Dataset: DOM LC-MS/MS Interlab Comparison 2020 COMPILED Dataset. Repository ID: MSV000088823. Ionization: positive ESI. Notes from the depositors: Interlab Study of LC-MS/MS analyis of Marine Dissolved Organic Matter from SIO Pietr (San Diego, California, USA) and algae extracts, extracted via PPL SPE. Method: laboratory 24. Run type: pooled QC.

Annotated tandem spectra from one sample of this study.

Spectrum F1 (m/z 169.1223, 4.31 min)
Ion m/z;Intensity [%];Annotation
67.0544;4.0;C5H7+
81.0699;15.8;C6H9+
93.0699;15.2;C7H9+
95.0855;19.4;C7H11+
107.0856;100.0;C8H11+
109.0648;19.3;C7H9O+
109.0973;3.8;
109.1012;26.0;C8H13+
111.0440;3.4;
111.0803;3.6;
123.0806;12.7;C8H11O+
123.1168;43.9;C9H15+
133.1013;15.6;C10H13+
141.0907;3.5;
151.0752;6.4;
151.1118;49.5;C10H15O+
151.1481;3.8;
169.1223;23.7;C10H17O2+ precursor
-> Likely formula C10H16O2 ([M+H]+, ion C10H17O2+). (p = 0.94)

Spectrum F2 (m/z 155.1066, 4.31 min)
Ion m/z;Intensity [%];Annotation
57.0338;7.5;C3H5O+
67.0544;28.1;C5H7+
71.0492;9.8;C4H7O+
81.0336;5.6;C5H5O+
81.0699;35.8;C6H9+
85.0649;4.7;C5H9O+
93.0699;16.6;C7H9+
95.0492;12.4;C6H7O+
95.0856;66.5;C7H11+
97.0648;8.2;C6H9O+
109.0649;6.6;C7H9O+
109.1012;100.0;C8H13+
111.0806;5.4;C7H11O+
119.0856;12.7;C9H11+
137.0594;5.5;
137.0961;32.7;C9H13O+
137.1326;11.4;
155.1068;29.8;C9H15O2+ precursor
-> Likely formula C9H14O2 ([M+H]+, ion C9H15O2+). (p = 0.82).
Chance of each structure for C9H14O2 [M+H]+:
  5-pent-1-enyloxolan-2-one, CCCC=CC1CCC(=O)O1 (0.18)
  not listed (0.82)

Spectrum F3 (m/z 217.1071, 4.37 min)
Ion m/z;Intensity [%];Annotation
54.9064;3.1;
69.0700;20.5;C5H9+
75.9649;3.0;
83.0494;3.6;C5H7O+
89.0598;11.6;C4H9O2+
101.0597;5.8;C5H9O2+
111.0443;19.5;C6H7O2+
111.1170;33.9;C8H15+
126.9034;2.9;
129.0548;8.7;C6H9O3+
129.1275;4.9;C8H17O+
155.0704;46.9;C8H11O3+
173.0809;54.3;C8H13O4+
199.0965;8.5;C10H15O4+
217.1061;100.0;C10H17O5+ precursor
-> Likely formula C10H16O5 ([M+H]+, ion C10H17O5+). (p = 0.81).
Chance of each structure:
  Lactone G (AA-DEG), O=C1CCCCC(=O)OCCOCCO1 as [M+H]+ (0.32)
  bis(2-hydroxyethyl) hexanedioate, O=C(CCCCC(=O)OCCO)OCCO as [M+H-H2O]+ (0.08)
  not listed (0.60)

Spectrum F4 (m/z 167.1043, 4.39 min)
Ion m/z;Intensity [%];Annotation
79.0540;5.2;C6H7+
93.0698;13.3;C7H9+
97.0283;6.1;C5H5O2+
105.0337;6.9;C7H5O+
107.0855;17.4;C8H11+
109.0648;14.4;C7H9O+
109.1013;5.6;C8H13+
111.0206;12.5;
121.1012;18.7;C9H13+
125.0597;6.2;C7H9O2+
125.0957;5.9;C8H13O+
139.0517;7.7;
139.0753;12.6;C8H11O2+
139.1120;8.0;C9H15O+
149.0449;8.1;
149.0960;16.9;C10H13O+
149.1327;11.9;
167.1066;100.0;C10H15O2+ precursor
-> The ion is C10H15O2+. (p = 0.92).
Chance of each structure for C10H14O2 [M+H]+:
  C=C(C)C1CC(=O)C2(C)OC2C1 (0.21)
  4-[(E)-4-methylpent-1-enyl]-3H-furan-2-one, CC(C)CC=CC1=COC(=O)C1 (0.11)
  Oxocamphor, CC1(C)C2CCC1(C=O)C(=O)C2 (0.08)
  1,8-dimethylbicyclo[2.2.2]octane-2,5-dione, CC1CC2(C)CC(=O)C1CC2=O (0.08)
  2-butyl-3-ethenyl-2H-furan-5-one, C=CC1=CC(=O)OC1CCCC (0.05)
  not listed (0.47)

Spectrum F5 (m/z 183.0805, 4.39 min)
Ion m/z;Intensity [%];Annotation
69.0700;3.7;
81.0700;3.6;
95.0856;10.3;
98.9844;6.7;
105.0336;100.0;C7H5O+
107.0856;3.3;
109.1014;7.1;
121.1015;4.4;
123.0805;10.0;
123.1169;7.2;
127.0154;4.2;
137.1330;7.2;
146.8874;3.4;
147.1170;4.4;
165.0907;4.9;
165.1279;10.1;
183.0806;47.1;C13H11O+ precursor
-> Likely formula C13H10O ([M+H]+, ion C13H11O+). (p = 0.96).
Chance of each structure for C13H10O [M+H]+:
  Benzophenone, O=C(c1ccccc1)c1ccccc1 (0.35)
  not listed (0.65)

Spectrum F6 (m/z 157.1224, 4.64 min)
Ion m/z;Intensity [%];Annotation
55.0545;26.7;C4H7+
57.0702;8.5;C4H9+
69.0700;100.0;C5H9+
79.0542;11.8;C6H7+
81.0699;34.3;C6H9+
83.0492;11.3;C5H7O+
83.0856;31.7;C6H11+
93.0699;42.5;C7H9+
95.0856;32.0;C7H11+
97.0649;50.5;C6H9O+
97.1013;64.5;C7H13+
99.0807;9.4;C6H11O+
111.0806;52.2;C7H11O+
111.1170;43.9;C8H15+
121.1013;65.9;C9H13+
139.0754;60.0;
139.1119;95.3;C9H15O+
157.1223;32.9;C9H17O2+ precursor
-> Likely formula C9H16O2 ([M+H]+, ion C9H17O2+). (p = 0.94).
Chance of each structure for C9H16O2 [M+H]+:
  Hept-trans-2-en-1-yl acetate, CCCCC=CCOC(C)=O (0.03)
  hex-2-en-1-yl propanoate, CCCC=CCOC(=O)CC (0.03)
  Delta-nonalactone, CCCCC1CCCC(=O)O1 (0.03)
  Allyl hexanoate, C=CCOC(=O)CCCCC (0.03)
  not listed (0.88)

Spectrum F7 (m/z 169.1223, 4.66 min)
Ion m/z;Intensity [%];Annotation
67.0545;4.2;C5H7+
71.0493;3.4;
71.0857;3.6;
81.0700;17.7;C6H9+
93.0698;13.7;C7H9+
95.0856;13.5;C7H11+
105.0702;4.5;C8H9+
107.0856;100.0;C8H11+
109.0650;19.1;C7H9O+
109.1013;27.8;C8H13+
111.0805;4.2;C7H11O+
123.0805;6.8;C8H11O+
123.1169;47.7;C9H15+
133.1013;16.4;C10H13+
151.0752;4.8;
151.1119;49.6;C10H15O+
151.1483;4.6;
169.1224;22.3;C10H17O2+ precursor
-> Likely formula C10H16O2 ([M+H]+, ion C10H17O2+). (p = 0.96)

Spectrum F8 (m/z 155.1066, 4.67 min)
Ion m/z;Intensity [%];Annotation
57.0338;9.6;C3H5O+
57.0702;7.1;C4H9+
67.0544;28.2;C5H7+
71.0493;8.6;C4H7O+
81.0700;36.0;C6H9+
85.0650;9.8;C5H9O+
93.0700;11.0;C7H9+
95.0493;8.1;C6H7O+
95.0856;68.3;C7H11+
97.0650;6.4;C6H9O+
99.0440;7.6;C5H7O2+
109.0649;6.5;C7H9O+
109.1013;100.0;C8H13+
111.0805;5.5;C7H11O+
119.0858;14.1;C9H11+
137.0963;40.3;C9H13O+
137.1325;19.1;
155.1069;32.7;C9H15O2+ precursor
-> Likely formula C9H14O2 ([M+H]+, ion C9H15O2+). (p = 0.82).
Chance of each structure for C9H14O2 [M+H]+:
  5-pent-1-enyloxolan-2-one, CCCC=CC1CCC(=O)O1 (0.18)
  not listed (0.82)

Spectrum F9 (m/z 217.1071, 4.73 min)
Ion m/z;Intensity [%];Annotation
69.0700;16.5;C5H9+
71.0490;4.3;C4H7O+
71.0855;3.0;C5H11+
80.9480;2.9;
89.0597;9.3;C4H9O2+
96.9524;2.9;
101.0599;5.1;C5H9O2+
105.0313;2.9;
111.0442;15.3;C6H7O2+
111.1169;29.8;C8H15+
129.0547;10.0;C6H9O3+
129.1273;3.9;C8H17O+
135.0031;3.6;
155.0703;39.2;C8H11O3+
173.0810;46.7;C8H13O4+
199.0966;6.3;C10H15O4+
214.9194;3.0;
217.1058;100.0;C10H17O5+ precursor
-> Likely formula C10H16O5 ([M+H]+, ion C10H17O5+). (p = 0.80).
Chance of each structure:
  Lactone G (AA-DEG), O=C1CCCCC(=O)OCCOCCO1 as [M+H]+ (0.31)
  bis(2-hydroxyethyl) hexanedioate, O=C(CCCCC(=O)OCCO)OCCO as [M+H-H2O]+ (0.08)
  not listed (0.61)

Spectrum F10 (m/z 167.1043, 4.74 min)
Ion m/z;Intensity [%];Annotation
83.0491;5.7;C5H7O+
97.0285;14.5;C5H5O2+
97.0650;5.8;C6H9O+
107.0856;16.7;C8H11+
109.0650;6.6;C7H9O+
109.1012;5.7;C8H13+
111.0206;10.9;
121.0649;9.1;C8H9O+
121.1012;16.8;C9H13+
123.1169;6.8;C9H15+
125.0601;6.0;C7H9O2+
131.0853;7.1;C10H11+
139.0755;20.4;C8H11O2+
139.1119;6.1;C9H15O+
149.0449;5.8;
149.0962;14.8;C10H13O+
149.1328;15.1;
167.1063;100.0;C10H15O2+ precursor
-> The ion is C10H15O2+. (p = 0.92)

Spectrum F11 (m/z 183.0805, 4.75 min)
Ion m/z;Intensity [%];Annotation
81.0700;6.1;
90.9766;4.1;
95.0856;13.4;
98.9844;5.4;
105.0336;100.0;C7H5O+
109.1013;14.8;
121.1016;5.4;
123.0804;10.4;
123.1171;9.1;
127.0156;5.0;
137.0962;8.2;
137.1325;9.1;
147.0805;4.3;
147.1168;6.9;
165.0905;6.4;
165.1277;7.8;
179.8696;4.3;
183.0807;54.5;C13H11O+ precursor
-> Likely formula C13H10O ([M+H]+, ion C13H11O+). (p = 0.96).
Chance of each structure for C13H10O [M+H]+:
  Benzophenone, O=C(c1ccccc1)c1ccccc1 (0.35)
  not listed (0.65)

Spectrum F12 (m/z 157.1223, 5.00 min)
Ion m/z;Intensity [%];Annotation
55.0545;31.2;C4H7+
57.0701;13.3;C4H9+
67.0543;10.3;C5H7+
69.0700;100.0;C5H9+
79.0542;15.1;C6H7+
81.0700;26.2;C6H9+
83.0491;16.1;C5H7O+
83.0856;39.6;C6H11+
93.0700;48.2;C7H9+
95.0856;27.6;C7H11+
97.0649;44.4;C6H9O+
97.1013;72.6;C7H13+
111.0805;43.1;C7H11O+
111.1169;44.9;C8H15+
121.1013;60.1;C9H13+
139.0754;57.6;
139.1120;95.0;C9H15O+
157.1223;46.4;C9H17O2+ precursor
-> Likely formula C9H16O2 ([M+H]+, ion C9H17O2+). (p = 0.94).
Chance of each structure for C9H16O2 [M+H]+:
  Hept-trans-2-en-1-yl acetate, CCCCC=CCOC(C)=O (0.03)
  hex-2-en-1-yl propanoate, CCCC=CCOC(=O)CC (0.03)
  Delta-nonalactone, CCCCC1CCCC(=O)O1 (0.03)
  Allyl hexanoate, C=CCOC(=O)CCCCC (0.03)
  not listed (0.88)

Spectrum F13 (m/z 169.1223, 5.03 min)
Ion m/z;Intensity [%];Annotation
53.0395;3.0;
67.0544;5.1;C5H7+
69.0701;3.9;
76.1021;3.3;
79.0542;3.9;
81.0699;20.1;C6H9+
93.0699;19.0;C7H9+
95.0856;15.1;C7H11+
107.0856;100.0;C8H11+
109.0282;3.5;
109.0648;19.5;C7H9O+
109.1013;29.7;C8H13+
123.0806;8.4;C8H11O+
123.1168;39.4;C9H15+
133.1016;15.7;C10H13+
151.0755;6.9;
151.1118;54.5;C10H15O+
169.1225;22.0;C10H17O2+ precursor
-> Likely formula C10H16O2 ([M+H]+, ion C10H17O2+). (p = 0.95)

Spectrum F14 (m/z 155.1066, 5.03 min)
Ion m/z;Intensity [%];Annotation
57.0337;12.3;C3H5O+
67.0544;38.6;C5H7+
69.0700;12.5;C5H9+
71.0492;11.2;C4H7O+
81.0699;45.8;C6H9+
93.0700;14.7;C7H9+
95.0492;8.5;C6H7O+
95.0856;69.5;C7H11+
97.0649;12.6;C6H9O+
97.1011;7.0;C7H13+
99.0440;8.8;C5H7O2+
109.0650;5.9;C7H9O+
109.1012;100.0;C8H13+
119.0855;15.8;C9H11+
137.0575;5.9;
137.0962;40.4;C9H13O+
137.1326;13.7;
155.1068;30.8;C9H15O2+ precursor
-> Likely formula C9H14O2 ([M+H]+, ion C9H15O2+). (p = 0.82).
Chance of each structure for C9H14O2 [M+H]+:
  5-pent-1-enyloxolan-2-one, CCCC=CC1CCC(=O)O1 (0.18)
  not listed (0.82)

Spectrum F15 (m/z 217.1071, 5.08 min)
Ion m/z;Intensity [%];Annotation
69.0700;16.1;C5H9+
80.9479;4.0;
83.0490;4.0;C5H7O+
89.0596;8.0;C4H9O2+
96.8746;3.8;
101.0599;5.3;C5H9O2+
111.0441;20.8;C6H7O2+
111.1169;26.8;C8H15+
128.9098;3.6;
129.0545;7.5;C6H9O3+
135.0027;4.2;
145.1266;4.1;
155.0703;42.3;C8H11O3+
170.0099;4.0;
173.0810;51.3;C8H13O4+
180.0289;3.7;
199.0964;4.7;C10H15O4+
217.1058;100.0;C10H17O5+ precursor
-> Likely formula C10H16O5 ([M+H]+, ion C10H17O5+). (p = 0.80).
Chance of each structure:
  Lactone G (AA-DEG), O=C1CCCCC(=O)OCCOCCO1 as [M+H]+ (0.31)
  bis(2-hydroxyethyl) hexanedioate, O=C(CCCCC(=O)OCCO)OCCO as [M+H-H2O]+ (0.08)
  not listed (0.61)

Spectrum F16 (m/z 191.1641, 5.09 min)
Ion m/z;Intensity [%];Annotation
53.0459;14.0;
57.0702;19.4;C4H9+
59.0494;100.0;C3H7O+
85.1013;19.0;C6H13+
89.0597;29.7;C4H9O2+
123.9933;16.6;
145.0653;22.9;
173.0960;22.0;
-> Likely formula C10H22O3 ([M+H]+, ion C10H23O3+). Class: Organooxygen compounds. (p = 0.94)

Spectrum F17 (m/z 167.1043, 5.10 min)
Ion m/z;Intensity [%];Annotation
62.0181;4.6;
62.0826;4.6;
93.0699;10.1;C7H9+
97.0287;8.1;C5H5O2+
105.0335;7.2;C7H5O+
107.0855;26.3;C8H11+
109.0649;9.2;C7H9O+
109.1013;7.2;C8H13+
111.0208;8.6;
121.0653;6.4;C8H9O+
121.1013;18.8;C9H13+
131.0854;6.1;C10H11+
139.0756;14.4;C8H11O2+
149.0450;8.1;
149.0963;6.0;C10H13O+
149.1326;13.0;
150.9118;6.1;
167.1064;100.0;C10H15O2+ precursor
-> The ion is C10H15O2+. (p = 0.92)

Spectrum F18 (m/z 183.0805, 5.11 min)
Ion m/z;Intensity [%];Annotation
62.0580;4.6;
66.0620;4.0;
81.0701;7.3;
90.9767;4.7;
95.0856;18.2;
98.9843;9.5;
105.0336;100.0;C7H5O+
109.1014;15.0;
123.0805;9.9;
123.1169;16.0;
127.0159;6.6;
137.0965;8.7;
137.1328;10.0;
143.9488;4.4;
147.1168;9.7;
165.1281;5.7;
170.0031;4.7;
183.0806;52.6;C13H11O+ precursor
-> Likely formula C13H10O ([M+H]+, ion C13H11O+). (p = 0.95).
Chance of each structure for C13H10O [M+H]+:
  Benzophenone, O=C(c1ccccc1)c1ccccc1 (0.35)
  not listed (0.65)

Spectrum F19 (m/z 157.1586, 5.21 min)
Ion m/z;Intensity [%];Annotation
55.0545;34.4;C4H7+
57.0701;11.8;C4H9+
69.0700;100.0;C5H9+
79.0542;10.8;
81.0699;33.3;C6H9+
83.0491;15.4;
83.0855;33.0;C6H11+
93.0699;46.6;
95.0856;35.7;C7H11+
97.0649;40.4;
97.1012;65.6;C7H13+
99.0804;13.1;C6H11O+
101.0596;8.5;
111.0804;41.2;
111.1168;42.8;C8H15+
121.1012;56.8;
139.0754;62.3;
139.1118;91.0;
-> Likely formula C10H20O ([M+H]+, ion C10H21O+). (p = 0.96).
Chance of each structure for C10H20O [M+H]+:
  Menthol(-), CC1CCC(C(C)C)C(O)C1 (0.08)
  Dihydromyrcenol, C=CC(C)CCCC(C)(C)O (0.06)
  Rhodinol, C=C(C)CCCC(C)CCO (0.04)
  not listed (0.82)

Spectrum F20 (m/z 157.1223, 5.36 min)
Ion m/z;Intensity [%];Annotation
55.0546;25.7;C4H7+
69.0700;98.4;C5H9+
79.0541;10.4;C6H7+
81.0699;35.5;C6H9+
83.0490;8.4;C5H7O+
83.0855;28.0;C6H11+
93.0699;45.1;C7H9+
95.0856;31.0;C7H11+
97.0649;47.3;C6H9O+
97.1012;64.3;C7H13+
99.0804;8.0;C6H11O+
111.0805;46.8;C7H11O+
111.1169;47.3;C8H15+
121.1012;62.9;C9H13+
129.0910;8.1;C7H13O2+
139.0755;62.1;
139.1118;100.0;C9H15O+
157.1224;33.8;C9H17O2+ precursor
-> Likely formula C9H16O2 ([M+H]+, ion C9H17O2+). (p = 0.94).
Chance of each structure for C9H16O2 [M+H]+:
  Hept-trans-2-en-1-yl acetate, CCCCC=CCOC(C)=O (0.03)
  hex-2-en-1-yl propanoate, CCCC=CCOC(=O)CC (0.03)
  Delta-nonalactone, CCCCC1CCCC(=O)O1 (0.03)
  Allyl hexanoate, C=CCOC(=O)CCCCC (0.03)
  not listed (0.88)

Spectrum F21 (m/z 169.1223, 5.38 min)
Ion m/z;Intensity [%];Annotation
67.0544;3.9;
71.0492;5.0;C4H7O+
81.0700;20.8;C6H9+
91.0543;4.6;C7H7+
93.0700;18.7;C7H9+
95.0494;4.5;C6H7O+
95.0857;13.2;C7H11+
104.0674;3.7;
105.0702;3.5;
107.0856;100.0;C8H11+
109.0648;18.3;C7H9O+
109.1013;28.2;C8H13+
111.0807;3.8;
123.0805;7.4;C8H11O+
123.1170;35.2;C9H15+
133.1015;19.4;C10H13+
151.1119;52.0;C10H15O+
169.1223;19.9;C10H17O2+ precursor
-> Likely formula C10H16O2 ([M+H]+, ion C10H17O2+). (p = 0.96)

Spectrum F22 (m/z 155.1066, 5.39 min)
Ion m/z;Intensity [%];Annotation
55.0545;6.5;C4H7+
57.0338;6.6;C3H5O+
67.0544;27.3;C5H7+
69.0700;7.8;C5H9+
71.0493;6.0;C4H7O+
81.0700;43.0;C6H9+
85.0650;6.2;C5H9O+
91.0543;7.1;C7H7+
93.0699;15.4;C7H9+
95.0856;75.7;C7H11+
97.0649;5.8;C6H9O+
99.0439;8.6;C5H7O2+
109.0648;6.0;C7H9O+
109.1013;100.0;C8H13+
119.0856;17.1;C9H11+
137.0963;50.1;C9H13O+
137.1328;11.5;
155.1069;31.2;C9H15O2+ precursor
-> Likely formula C9H14O2 ([M+H]+, ion C9H15O2+). (p = 0.81).
Chance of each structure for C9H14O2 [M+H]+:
  5-pent-1-enyloxolan-2-one, CCCC=CC1CCC(=O)O1 (0.18)
  not listed (0.82)

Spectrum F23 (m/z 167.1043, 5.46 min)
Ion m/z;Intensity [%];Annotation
67.0469;5.3;
79.0542;8.7;C6H7+
81.0701;7.4;C6H9+
93.0698;11.0;C7H9+
95.0856;6.6;C7H11+
96.9372;5.7;
97.0287;9.2;C5H5O2+
107.0856;21.0;C8H11+
109.0649;10.7;C7H9O+
111.0208;9.5;
121.1013;20.4;C9H13+
125.0963;9.1;C8H13O+
139.0750;11.5;C8H11O2+
149.0233;12.0;
149.0963;24.6;C10H13O+
149.1325;17.0;
167.1066;100.0;C10H15O2+ precursor
-> The ion is C10H15O2+. (p = 0.92)

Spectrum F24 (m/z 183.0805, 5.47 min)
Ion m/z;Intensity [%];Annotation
66.9300;3.9;
81.0699;5.7;
83.0856;4.5;
95.0857;19.2;
98.9842;11.4;
105.0336;100.0;C7H5O+
109.0650;4.5;
109.1010;6.9;
123.0805;8.8;
123.1169;7.5;
127.0156;10.2;
137.0962;4.8;
137.1326;6.3;
155.0467;5.9;
165.0909;9.3;
172.8777;5.3;
178.8344;4.1;
183.0808;42.3;C13H11O+ precursor
-> Likely formula C13H10O ([M+H]+, ion C13H11O+). (p = 0.95).
Chance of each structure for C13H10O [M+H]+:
  Benzophenone, O=C(c1ccccc1)c1ccccc1 (0.35)
  not listed (0.65)

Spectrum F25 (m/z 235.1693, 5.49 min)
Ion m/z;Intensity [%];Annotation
57.0703;4.6;C4H9+
97.9133;5.1;
101.0599;8.0;C5H9O2+
179.1070;16.7;C11H15O2+
217.1958;5.3;
221.2346;7.7;
235.1695;100.0;C15H23O2+ precursor
-> Likely formula C15H22O2 ([M+H]+, ion C15H23O2+). (p = 0.95).
Chance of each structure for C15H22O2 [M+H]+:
  3,5-Ditert-butyl-4-hydroxybenzaldehyde, CC(C)(C)c1cc(C=O)cc(C(C)(C)C)c1O (0.36)
  3,5-Di-tert-butylsalicylaldehyde, CC(C)(C)c1cc(C=O)c(O)c(C(C)(C)C)c1 (0.07)
  not listed (0.57)

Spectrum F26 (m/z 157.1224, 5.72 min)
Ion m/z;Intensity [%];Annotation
55.0546;29.0;C4H7+
69.0701;100.0;C5H9+
79.0543;10.2;C6H7+
81.0699;28.3;C6H9+
83.0492;12.6;C5H7O+
83.0857;29.2;C6H11+
93.0701;44.9;C7H9+
95.0857;28.2;C7H11+
97.0650;33.8;C6H9O+
97.1013;64.1;C7H13+
99.0804;9.2;C6H11O+
101.0599;8.1;C5H9O2+
111.0805;33.0;C7H11O+
111.1169;39.0;C8H15+
121.1013;56.4;C9H13+
139.0755;54.3;
139.1120;85.5;C9H15O+
157.1225;27.6;C9H17O2+ precursor
-> Likely formula C9H16O2 ([M+H]+, ion C9H17O2+). (p = 0.94).
Chance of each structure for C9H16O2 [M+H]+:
  Hept-trans-2-en-1-yl acetate, CCCCC=CCOC(C)=O (0.03)
  hex-2-en-1-yl propanoate, CCCC=CCOC(=O)CC (0.03)
  Delta-nonalactone, CCCCC1CCCC(=O)O1 (0.03)
  Allyl hexanoate, C=CCOC(=O)CCCCC (0.03)
  not listed (0.88)

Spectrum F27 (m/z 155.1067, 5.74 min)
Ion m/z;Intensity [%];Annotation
57.0337;17.0;C3H5O+
67.0543;27.6;C5H7+
69.0700;9.2;C5H9+
81.0699;37.8;C6H9+
93.0698;15.7;C7H9+
95.0491;9.3;C6H7O+
95.0856;88.5;C7H11+
97.0648;13.9;C6H9O+
109.0648;8.4;C7H9O+
109.1012;100.0;C8H13+
113.0597;10.3;C6H9O2+
119.0854;24.0;C9H11+
137.0964;38.2;C9H13O+
137.1325;15.1;
155.1067;27.0;C9H15O2+ precursor
-> Likely formula C9H14O2 ([M+H]+, ion C9H15O2+). (p = 0.81).
Chance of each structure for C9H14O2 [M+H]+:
  5-pent-1-enyloxolan-2-one, CCCC=CC1CCC(=O)O1 (0.18)
  not listed (0.82)

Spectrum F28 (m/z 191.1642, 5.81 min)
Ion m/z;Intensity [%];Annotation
54.9747;20.4;
55.9406;24.9;
57.0701;25.0;C4H9+
59.0494;100.0;C3H7O+
71.9555;21.3;
72.0687;24.5;
75.0651;21.9;
89.0596;39.0;C4H9O2+
117.1294;24.0;
-> Likely formula C10H22O3 ([M+H]+, ion C10H23O3+). (p = 0.95)

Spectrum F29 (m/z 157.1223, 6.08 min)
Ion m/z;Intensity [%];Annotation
55.0545;25.4;C4H7+
57.0338;35.6;C3H5O+
69.0700;100.0;C5H9+
81.0699;33.1;C6H9+
83.0855;34.3;C6H11+
93.0699;44.2;C7H9+
95.0856;34.4;C7H11+
97.0648;36.5;C6H9O+
97.1012;65.0;C7H13+
111.0805;48.9;C7H11O+
111.1168;46.5;C8H15+
115.9641;23.3;
121.1012;59.3;C9H13+
133.9746;26.0;
138.9732;31.7;
139.0754;60.2;
139.1118;84.6;C9H15O+
157.1223;31.8;C9H17O2+ precursor
-> Likely formula C9H16O2 ([M+H]+, ion C9H17O2+). (p = 0.92).
Chance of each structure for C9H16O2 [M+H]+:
  Hept-trans-2-en-1-yl acetate, CCCCC=CCOC(C)=O (0.03)
  hex-2-en-1-yl propanoate, CCCC=CCOC(=O)CC (0.03)
  Delta-nonalactone, CCCCC1CCCC(=O)O1 (0.03)
  Allyl hexanoate, C=CCOC(=O)CCCCC (0.03)
  not listed (0.88)
